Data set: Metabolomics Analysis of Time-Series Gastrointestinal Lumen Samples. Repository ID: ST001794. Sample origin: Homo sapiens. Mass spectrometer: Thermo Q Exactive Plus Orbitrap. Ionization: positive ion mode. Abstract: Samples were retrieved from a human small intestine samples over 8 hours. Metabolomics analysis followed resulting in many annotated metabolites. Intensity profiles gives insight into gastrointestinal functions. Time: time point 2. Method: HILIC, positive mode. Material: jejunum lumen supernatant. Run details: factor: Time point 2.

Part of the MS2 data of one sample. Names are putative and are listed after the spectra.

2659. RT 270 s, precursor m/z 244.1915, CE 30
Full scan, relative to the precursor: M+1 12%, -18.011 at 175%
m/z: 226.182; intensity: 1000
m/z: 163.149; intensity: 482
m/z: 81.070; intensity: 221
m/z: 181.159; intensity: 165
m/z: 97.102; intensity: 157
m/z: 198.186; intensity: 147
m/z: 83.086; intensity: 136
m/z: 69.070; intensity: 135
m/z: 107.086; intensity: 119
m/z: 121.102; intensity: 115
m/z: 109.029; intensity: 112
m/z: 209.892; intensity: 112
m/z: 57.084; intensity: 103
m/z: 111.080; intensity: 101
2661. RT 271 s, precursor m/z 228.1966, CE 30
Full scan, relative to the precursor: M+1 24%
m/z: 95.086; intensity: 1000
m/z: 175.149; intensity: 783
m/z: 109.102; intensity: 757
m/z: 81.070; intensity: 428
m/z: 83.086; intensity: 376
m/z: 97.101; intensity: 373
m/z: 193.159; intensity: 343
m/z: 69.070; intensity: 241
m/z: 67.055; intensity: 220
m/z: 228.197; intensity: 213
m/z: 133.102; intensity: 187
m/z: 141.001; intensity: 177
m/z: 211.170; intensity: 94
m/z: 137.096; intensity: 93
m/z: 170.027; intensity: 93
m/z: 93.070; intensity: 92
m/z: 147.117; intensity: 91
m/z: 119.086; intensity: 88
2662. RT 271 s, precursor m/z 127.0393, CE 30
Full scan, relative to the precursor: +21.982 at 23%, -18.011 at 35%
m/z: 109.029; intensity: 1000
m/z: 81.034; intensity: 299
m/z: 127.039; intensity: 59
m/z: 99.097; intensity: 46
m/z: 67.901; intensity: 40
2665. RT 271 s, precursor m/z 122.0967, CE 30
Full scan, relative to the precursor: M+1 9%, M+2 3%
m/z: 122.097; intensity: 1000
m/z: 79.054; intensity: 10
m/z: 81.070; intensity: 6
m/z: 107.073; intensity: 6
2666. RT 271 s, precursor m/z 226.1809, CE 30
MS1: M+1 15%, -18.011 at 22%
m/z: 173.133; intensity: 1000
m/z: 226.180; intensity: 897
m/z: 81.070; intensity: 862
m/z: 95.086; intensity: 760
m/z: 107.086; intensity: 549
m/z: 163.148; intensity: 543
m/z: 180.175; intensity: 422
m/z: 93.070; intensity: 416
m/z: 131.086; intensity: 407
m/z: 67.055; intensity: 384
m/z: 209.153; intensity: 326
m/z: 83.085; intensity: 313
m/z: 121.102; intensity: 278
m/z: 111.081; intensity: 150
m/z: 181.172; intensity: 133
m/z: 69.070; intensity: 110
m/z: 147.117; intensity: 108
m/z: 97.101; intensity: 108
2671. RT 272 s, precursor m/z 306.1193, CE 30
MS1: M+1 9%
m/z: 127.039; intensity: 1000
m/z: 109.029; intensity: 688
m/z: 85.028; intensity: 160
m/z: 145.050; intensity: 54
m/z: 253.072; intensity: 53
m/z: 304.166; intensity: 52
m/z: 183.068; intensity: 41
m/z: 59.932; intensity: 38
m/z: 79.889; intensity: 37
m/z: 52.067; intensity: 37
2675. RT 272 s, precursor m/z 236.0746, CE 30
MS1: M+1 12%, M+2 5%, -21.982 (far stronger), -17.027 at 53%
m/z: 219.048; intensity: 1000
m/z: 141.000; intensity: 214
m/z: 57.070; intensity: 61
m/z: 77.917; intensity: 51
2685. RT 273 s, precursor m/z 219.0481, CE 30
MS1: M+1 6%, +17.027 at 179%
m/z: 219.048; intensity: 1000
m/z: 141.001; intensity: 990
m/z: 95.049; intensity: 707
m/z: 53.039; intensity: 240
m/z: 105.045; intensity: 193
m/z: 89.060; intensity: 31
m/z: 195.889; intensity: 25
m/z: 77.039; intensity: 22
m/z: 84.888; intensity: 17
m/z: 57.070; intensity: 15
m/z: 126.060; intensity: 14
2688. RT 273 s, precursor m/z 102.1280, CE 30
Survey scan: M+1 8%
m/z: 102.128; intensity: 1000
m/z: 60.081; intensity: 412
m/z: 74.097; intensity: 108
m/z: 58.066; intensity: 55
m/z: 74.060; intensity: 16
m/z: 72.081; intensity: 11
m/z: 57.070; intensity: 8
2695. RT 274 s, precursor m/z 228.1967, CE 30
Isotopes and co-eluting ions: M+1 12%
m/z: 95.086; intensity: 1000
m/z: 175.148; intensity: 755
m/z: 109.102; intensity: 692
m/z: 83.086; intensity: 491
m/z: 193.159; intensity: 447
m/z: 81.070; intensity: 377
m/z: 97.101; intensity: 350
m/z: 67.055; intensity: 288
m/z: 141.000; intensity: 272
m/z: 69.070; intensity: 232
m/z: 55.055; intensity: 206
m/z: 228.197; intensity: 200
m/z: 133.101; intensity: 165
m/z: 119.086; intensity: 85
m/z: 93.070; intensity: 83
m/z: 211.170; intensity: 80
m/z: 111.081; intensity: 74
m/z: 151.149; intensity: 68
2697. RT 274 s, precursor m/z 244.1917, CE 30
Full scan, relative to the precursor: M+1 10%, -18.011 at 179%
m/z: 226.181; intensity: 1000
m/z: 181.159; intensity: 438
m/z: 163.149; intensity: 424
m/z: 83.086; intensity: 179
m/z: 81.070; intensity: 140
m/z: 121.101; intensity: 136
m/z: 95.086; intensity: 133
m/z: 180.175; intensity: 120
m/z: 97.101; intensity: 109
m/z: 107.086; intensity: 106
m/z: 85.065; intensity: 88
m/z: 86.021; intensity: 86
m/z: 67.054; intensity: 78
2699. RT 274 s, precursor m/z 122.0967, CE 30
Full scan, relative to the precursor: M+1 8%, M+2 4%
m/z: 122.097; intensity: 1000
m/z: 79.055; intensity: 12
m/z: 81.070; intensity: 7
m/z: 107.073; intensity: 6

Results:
2659 (244.1915): Likely formula C13H25NO3 ([M+H]+, ion C13H26NO3+). Class: Fatty Acyls. (p = 0.93).
Peaks:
69.070 C5H9+
81.070 C6H9+
83.086 C6H11+
97.102 C7H13+
107.086 C8H11+
109.029 C6H5O2+
111.080 C7H11O+
121.102 C9H13+
163.149 C12H19+ (loss of CH7NO3)
181.159 C12H21O+ (loss of CH5NO2)
198.186 C12H24NO+ (loss of CH2O2)
226.182 C13H24NO2+ (loss of H2O)
Possible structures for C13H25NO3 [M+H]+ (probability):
12-formamidododecanoic acid, O=CNCCCCCCCCCCCC(=O)O: 0.16
N-Undecanoylglycine, CCCCCCCCCCC(=O)NCC(=O)O: 0.09
13-amino-13-oxotridecanoic acid, NC(=O)CCCCCCCCCCCC(=O)O (in silico): 0.03
other: 0.72
2661 (228.1966): The ion is C13H26NO2+. Class: Fatty Acyls.
Peaks:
67.055 C5H7+
69.070 C5H9+
81.070 C6H9+
83.086 C6H11+
93.070 C7H9+
95.086 C7H11+
97.101 C7H13+
109.102 C8H13+
119.086 C9H11+
133.102 C10H13+ (loss of C3H13NO2)
147.117 C11H15+ (loss of C2H11NO2)
175.149 C13H19+ (loss of 2 H2O + NH3)
193.159 C13H21O+ (loss of H2O + NH3)
211.170 C13H23O2+ (loss of NH3)
228.197 precursor
2662 (127.0393): The ion is C6H7O3+.
Peaks:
81.034 C5H5O+ (loss of CH2O2)
109.029 C6H5O2+ (loss of H2O)
127.039 precursor
2665 (122.0967): The ion is C8H12N+. (p = 1.00).
Peaks:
79.054 C6H7+ (loss of C2H5N)
81.070 C6H9+ (loss of C2H3N)
107.073 C7H9N+•
122.097 precursor
2666 (226.1809): The ion is C13H24NO2+. (p = 1.00).
Peaks:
67.055 C5H7+
69.070 C5H9+
81.070 C6H9+
83.085 C6H11+
93.070 C7H9+
95.086 C7H11+
97.101 C7H13+
107.086 C8H11+
111.081 C7H11O+
121.102 C9H13+
131.086 C10H11+ (loss of C3H13NO2)
147.117 C11H15+ (loss of C2H9NO2)
163.148 C12H19+ (loss of CH5NO2)
173.133 C13H17+ (loss of 2 H2O + NH3)
180.175 C12H22N+ (loss of CH2O2)
209.153 C13H21O2+ (loss of NH3)
226.180 precursor
2671 (306.1193): The ion is C12H20NO8+.
Peaks:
85.028 C4H5O2+
109.029 C6H5O2+
127.039 C6H7O3+
145.050 C6H9O4+
253.072 C12H13O6+ (loss of 2 H2O + NH3)
2675 (236.0746): The ion is C12H14NO2S+. (p = 1.00).
Peaks:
57.070 C4H9+
141.000 C6H5O2S+ (loss of C6H9N)
219.048 C12H11O2S+ (loss of NH3)
2685 (219.0481): Likely formula C12H10O2S ([M+H]+, ion C12H11O2S+). Class: Benzene and substituted derivatives.
Peaks:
53.039 C4H5+
95.049 C6H7O+
141.001 C6H5O2S+ (loss of C6H6)
219.048 precursor
Possible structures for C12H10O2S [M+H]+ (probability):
Diphenylsulfone, O=S(=O)(c1ccccc1)c1ccccc1: 0.45
other: 0.55
2688 (102.1280): The ion is C6H16N+. Class: Organonitrogen compounds.
Peaks:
58.066 C3H8N+ (loss of C3H8)
60.081 C3H10N+ (loss of C3H6)
74.097 C4H12N+ (loss of C2H4)
102.128 precursor
2695 (228.1967): The ion is C13H26NO2+. Class: Fatty Acyls. (p = 1.00).
Peaks:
55.055 C4H7+
67.055 C5H7+
69.070 C5H9+
81.070 C6H9+
83.086 C6H11+
93.070 C7H9+
95.086 C7H11+
97.101 C7H13+
109.102 C8H13+
111.081 C7H11O+
119.086 C9H11+
133.101 C10H13+ (loss of C3H13NO2)
151.149 C11H19+ (loss of C2H7NO2)
175.148 C13H19+ (loss of 2 H2O + NH3)
193.159 C13H21O+ (loss of H2O + NH3)
211.170 C13H23O2+ (loss of NH3)
228.197 precursor
2697 (244.1917): Likely formula C13H25NO3 ([M+H]+, ion C13H26NO3+). Class: Fatty Acyls. (p = 0.96).
Peaks:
67.054 C5H7+
81.070 C6H9+
83.086 C6H11+
85.065 C5H9O+
95.086 C7H11+
97.101 C7H13+
107.086 C8H11+
121.101 C9H13+
163.149 C12H19+ (loss of CH7NO3)
180.175 C12H22N+ (loss of CH2O2 + H2O)
181.159 C12H21O+ (loss of CH5NO2)
226.181 C13H24NO2+ (loss of H2O)
Possible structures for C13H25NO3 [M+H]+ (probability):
12-formamidododecanoic acid, O=CNCCCCCCCCCCCC(=O)O: 0.16
N-Undecanoylglycine, CCCCCCCCCCC(=O)NCC(=O)O: 0.09
13-amino-13-oxotridecanoic acid, NC(=O)CCCCCCCCCCCC(=O)O (in silico): 0.03
other: 0.72
2699 (122.0967): The ion is C8H12N+.
Peaks:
79.055 C6H7+ (loss of C2H5N)
81.070 C6H9+ (loss of C2H3N)
107.073 C7H9N+•
122.097 precursor
